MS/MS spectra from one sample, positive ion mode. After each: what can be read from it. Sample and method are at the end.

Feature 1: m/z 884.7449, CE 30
MZ 184.0733 INT 100 = C5H15NO4P+, MZ 86.0969 INT 10 = C5H12N+, MZ 440.5166 INT 4, MZ 258.9138 INT 3, MZ 94.0116 INT 3
Annotation?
ether phosphatidylcholine; PC O-44:2; C52H102NO7P; [M+H]+. Sum composition; the individual chains are not resolved. Eluted at 201 s.

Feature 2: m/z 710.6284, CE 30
MZ 411.3468 INT 100 = C25H47O4+, MZ 493.4244 INT 96, MZ 95.0861 INT 88 = C7H11+, MZ 71.0865 INT 86 = C5H11+, MZ 57.0709 INT 79 = C4H9+
MZ 59.0613 INT 61, MZ 521.4524 INT 56, MZ 85.1019 INT 49 = C6H13+, MZ 109.1017 INT 48 = C8H13+, MZ 81.0707 INT 48 = C6H9+
MZ 155.1436 INT 39 = C10H19O+, MZ 183.1741 INT 34, MZ 83.0862 INT 26 = C6H11+, MZ 127.1113 INT 26
What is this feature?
Ion C43H84NO6+, likely [M+NH4]+ of C43H80O6; structure open. Eluted at 202 s.

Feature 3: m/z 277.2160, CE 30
MZ 277.2169 INT 100 = C18H29O2+ precursor, MZ 121.1012 INT 30 = C9H13+, MZ 95.0860 INT 27 = C7H11+, MZ 81.0705 INT 27 = C6H9+, MZ 135.1166 INT 26 = C10H15+
MZ 112.8960 INT 21, MZ 107.0862 INT 21 = C8H11+, MZ 132.8230 INT 20, MZ 264.7268 INT 19, MZ 179.0377 INT 18
MZ 69.0238 INT 18
Best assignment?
The ion is C18H29O2+. Possibly formed in the source. Eluted at 202 s.

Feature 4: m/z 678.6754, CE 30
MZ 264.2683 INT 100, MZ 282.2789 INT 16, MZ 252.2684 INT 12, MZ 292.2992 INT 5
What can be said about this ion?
Head-group and chain ions give ceramide: Cer 18:1;O2/26:0, C44H87NO3, [M+H]+. Eluted at 203 s.

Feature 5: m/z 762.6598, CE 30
MZ 184.0735 INT 100 = C9H12O4+•, MZ 57.0709 INT 84 = C4H9+, MZ 467.4101 INT 72 = C29H55O4+, MZ 95.0862 INT 63 = C7H11+, MZ 81.0706 INT 52 = C6H9+
MZ 517.4244 INT 43, MZ 71.0863 INT 43 = C5H11+, MZ 109.1015 INT 37 = C8H13+, MZ 67.0550 INT 32 = C5H7+, MZ 465.3941 INT 29 = C29H53O4+
MZ 85.1020 INT 29 = C6H13+, MZ 545.4556 INT 28, MZ 183.1749 INT 25 = C12H23O+, MZ 121.1011 INT 23 = C9H13+
Best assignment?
Formula only (level 4): ion C47H88NO6+; adduct uncertain. Eluted at 203 s.

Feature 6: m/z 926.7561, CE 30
MZ 184.0733 INT 100 = C5H15NO4P+, MZ 86.0970 INT 9 = C5H12N+, MZ 860.7936 INT 9, MZ 454.9384 INT 9, MZ 445.0502 INT 8
MZ 258.7190 INT 7, MZ 196.0611 INT 7 = C9H10NO4+, MZ 100.8542 INT 7
Best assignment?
Lipid: PC 46:2 (C54H104NO8P, [M+H]+). Eluted at 203 s.

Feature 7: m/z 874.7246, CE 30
MZ 184.0733 INT 100 = C5H15NO4P+, MZ 86.0971 INT 6 = C5H12N+, MZ 124.9999 INT 4, MZ 217.0505 INT 3
Which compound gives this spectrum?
Level 3: PC 42:0 | C50H100NO8P | [M+H]+. Eluted at 204 s.

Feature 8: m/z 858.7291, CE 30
MZ 184.0732 INT 100 = C5H15NO4P+, MZ 823.6153 INT 8, MZ 242.1323 INT 7, MZ 714.0239 INT 7, MZ 474.1225 INT 6
MZ 89.0719 INT 6, MZ 79.9269 INT 5
Identity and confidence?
[M+H]+ of PC O-42:1, C50H100NO7P (rule-based lipid annotation). Eluted at 204 s.

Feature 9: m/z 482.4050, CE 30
MZ 89.0603 INT 100, MZ 133.0863 INT 55, MZ 71.0862 INT 25 = C5H11+, MZ 57.0710 INT 22 = C4H9+, MZ 58.9922 INT 14
MZ 50.9874 INT 12
Identity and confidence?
Ion C25H56NO7+, likely [M+NH4]+ of C25H52O7; structure open. Eluted at 204 s.
Candidates for C25H52O7 [M+NH4]+, with the chance of each: CCCCCCCCCCCCCOCCOCCOCCOCCOCCOCCO (0.30); CC(C)CCCCCCCCCCOCCOCCOCCOCCOCCOCCO (0.11); other (0.59)

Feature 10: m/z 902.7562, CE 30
MZ 184.0734 INT 100 = C5H15NO4P+, MZ 86.0971 INT 7 = C5H12N+, MZ 125.0000 INT 4
Identity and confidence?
Lipid: PC 44:0 (C52H104NO8P, [M+H]+). Eluted at 206 s.

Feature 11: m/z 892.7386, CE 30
MZ 95.0862 INT 100 = C7H11+, MZ 81.0707 INT 80 = C6H9+, MZ 597.4915 INT 74 = C39H65O4+, MZ 93.0706 INT 70 = C7H9+, MZ 67.0552 INT 65 = C5H7+
MZ 109.1016 INT 48 = C8H13+, MZ 121.1014 INT 48 = C9H13+, MZ 79.0551 INT 43 = C6H7+, MZ 595.4701 INT 41, MZ 107.0864 INT 36 = C8H11+
MZ 135.1167 INT 36 = C10H15+, MZ 91.0551 INT 34 = C7H7+, MZ 119.0858 INT 33 = C9H11+, MZ 105.0705 INT 31 = C8H9+
What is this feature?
Lipid: TG 54:8 (C57H94O6, [M+NH4]+). Eluted at 207 s.

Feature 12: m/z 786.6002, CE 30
MZ 184.0734 INT 100 = C5H15NO4P+, MZ 86.0973 INT 5 = C5H12N+, MZ 389.3029 INT 4, MZ 397.9769 INT 4, MZ 296.8129 INT 4
MZ 610.1551 INT 3, MZ 590.4326 INT 3, MZ 348.6955 INT 3, MZ 398.0395 INT 3, MZ 65.9479 INT 3
Annotation?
[M+H]+ of PC 36:2, C44H84NO8P (rule-based lipid annotation). Only the total of carbons and double bonds is known. Eluted at 208 s.

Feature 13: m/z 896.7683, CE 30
MZ 599.5034 INT 100 = C39H67O4+, MZ 81.0707 INT 74 = C6H9+, MZ 95.0862 INT 73 = C7H11+, MZ 67.0552 INT 59 = C5H7+, MZ 109.1017 INT 41 = C8H13+
MZ 601.5188 INT 38 = C39H69O4+, MZ 121.1015 INT 33 = C9H13+, MZ 597.4867 INT 32, MZ 93.0706 INT 29 = C7H9+, MZ 135.1169 INT 27 = C10H15+
MZ 69.0708 INT 26 = C5H9+, MZ 83.0863 INT 24 = C6H11+, MZ 107.0860 INT 23 = C8H11+, MZ 123.1171 INT 22 = C9H15+
Annotation?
Lipid: TG 54:6 (C57H98O6, [M+NH4]+). Eluted at 211 s.

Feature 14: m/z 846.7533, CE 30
MZ 549.4873 INT 100, MZ 95.0862 INT 77 = C7H11+, MZ 547.4722 INT 76 = C35H63O4+, MZ 601.5193 INT 65 = C39H69O4+, MZ 81.0707 INT 65 = C6H9+
MZ 109.1016 INT 43 = C8H13+, MZ 67.0552 INT 43 = C5H7+, MZ 83.0863 INT 36 = C6H11+, MZ 573.4882 INT 34 = C37H65O4+, MZ 575.5035 INT 33 = C37H67O4+
MZ 71.0864 INT 32 = C5H11+, MZ 69.0708 INT 32 = C5H9+, MZ 97.1018 INT 26 = C7H13+, MZ 121.1014 INT 25 = C9H13+
Best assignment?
Lipid: TG 50:3 (C53H96O6, [M+NH4]+). Only the total of carbons and double bonds is known. Eluted at 212 s.

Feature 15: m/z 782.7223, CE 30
MZ 509.4567 INT 100 = C32H61O4+, MZ 184.0732 INT 86, MZ 71.0865 INT 83 = C5H11+, MZ 523.4703 INT 72, MZ 537.4908 INT 70 = C34H65O4+
MZ 57.0710 INT 69 = C4H9+, MZ 95.0862 INT 60 = C7H11+, MZ 85.1021 INT 52 = C6H13+, MZ 81.0706 INT 42 = C6H9+, MZ 123.1170 INT 37 = C9H15+
MZ 109.1017 INT 37 = C8H13+, MZ 83.0863 INT 34 = C6H11+, MZ 67.0551 INT 26 = C5H7+, MZ 97.1016 INT 22 = C7H13+
Annotation?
Lipid: TG 45:0 (C48H92O6, [M+NH4]+). Eluted at 212 s.

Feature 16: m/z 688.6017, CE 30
MZ 369.3517 INT 100 = C27H45+, MZ 161.1328 INT 35 = C12H17+, MZ 147.1169 INT 34 = C11H15+, MZ 135.1169 INT 23 = C10H15+, MZ 175.1484 INT 16 = C13H19+
MZ 109.1017 INT 16 = C8H13+, MZ 95.0860 INT 13 = C7H11+, MZ 81.0707 INT 12 = C6H9+, MZ 203.1797 INT 12 = C15H23+, MZ 149.1327 INT 12 = C11H17+
MZ 215.1794 INT 11 = C16H23+, MZ 243.2108 INT 10 = C18H27+, MZ 71.0863 INT 9 = C5H11+, MZ 83.0862 INT 9 = C6H11+
Best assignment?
cholesteryl ester; CE 20:5; C47H74O2; [M+NH4]+. Eluted at 213 s.

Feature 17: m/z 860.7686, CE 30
MZ 563.5040 INT 100 = C36H67O4+, MZ 95.0863 INT 69 = C7H11+, MZ 561.4888 INT 67 = C36H65O4+, MZ 81.0707 INT 62 = C6H9+, MZ 601.5202 INT 49 = C39H69O4+
MZ 109.1017 INT 41 = C8H13+, MZ 69.0708 INT 35 = C5H9+, MZ 67.0552 INT 34 = C5H7+, MZ 83.0863 INT 33 = C6H11+, MZ 575.5085 INT 24 = C37H67O4+
MZ 71.0864 INT 24 = C5H11+, MZ 97.1017 INT 23 = C7H13+, MZ 587.5050 INT 22 = C38H67O4+, MZ 121.1014 INT 21 = C9H13+
What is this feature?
triacylglycerol; TG 51:3; C54H98O6; [M+NH4]+. Eluted at 213 s.

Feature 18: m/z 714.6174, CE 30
MZ 369.3518 INT 100 = C27H45+, MZ 147.1169 INT 30 = C11H15+, MZ 161.1324 INT 29 = C12H17+, MZ 135.1170 INT 22 = C10H15+, MZ 175.1482 INT 18 = C13H19+
MZ 109.1017 INT 17 = C8H13+, MZ 95.0862 INT 14 = C7H11+, MZ 149.1328 INT 11 = C11H17+, MZ 243.2115 INT 11 = C18H27+, MZ 83.0863 INT 11 = C6H11+
MZ 81.0707 INT 10 = C6H9+, MZ 121.1014 INT 10 = C9H13+, MZ 123.1170 INT 9 = C9H15+, MZ 189.1637 INT 9 = C14H21+
What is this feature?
CE 22:6, C49H76O2, [M+NH4]+; cholesteryl ester by its class-specific fragments. Eluted at 214 s.

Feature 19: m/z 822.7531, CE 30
MZ 523.4721 INT 100 = C33H63O4+, MZ 549.4877 INT 88 = C35H65O4+, MZ 95.0862 INT 61 = C7H11+, MZ 577.5184 INT 58, MZ 57.0709 INT 55 = C4H9+
MZ 71.0864 INT 51 = C5H11+, MZ 81.0706 INT 41 = C6H9+, MZ 109.1016 INT 38 = C8H13+, MZ 85.1019 INT 34 = C6H13+, MZ 83.0863 INT 33 = C6H11+
MZ 69.0708 INT 24 = C5H9+, MZ 97.1018 INT 23 = C7H13+, MZ 67.0551 INT 20 = C5H7+, MZ 123.1170 INT 16 = C9H15+
What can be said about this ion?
Lipid: TG 48:1 (C51H96O6, [M+NH4]+). Eluted at 214 s.

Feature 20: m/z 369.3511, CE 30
MZ 369.3514 INT 100 = C27H45+ precursor, MZ 161.1325 INT 53 = C12H17+, MZ 147.1168 INT 51 = C11H15+, MZ 109.1017 INT 34 = C8H13+, MZ 95.0862 INT 34 = C7H11+
MZ 135.1168 INT 32 = C10H15+, MZ 81.0707 INT 27 = C6H9+, MZ 175.1481 INT 21 = C13H19+, MZ 149.1326 INT 20 = C11H17+, MZ 83.0862 INT 17 = C6H11+
MZ 123.1172 INT 16 = C9H15+, MZ 215.1795 INT 15 = C16H23+, MZ 121.1016 INT 14 = C9H13+, MZ 243.2110 INT 13 = C18H27+
What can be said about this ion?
The ion is C27H45+. Possibly formed in the source. Possibly an in-source product of scan 16. Eluted at 214 s.

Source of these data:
Species: Homo sapiens
Mass spectrometer: Thermo Q Exactive Orbitrap
Extract: methanol
Clinical group: MSUD after liver transplant
Material: whole blood
Method: reversed-phase C18, positive mode
Sample: sample source: Whole blood; disease state: MSUD with transplant
Study: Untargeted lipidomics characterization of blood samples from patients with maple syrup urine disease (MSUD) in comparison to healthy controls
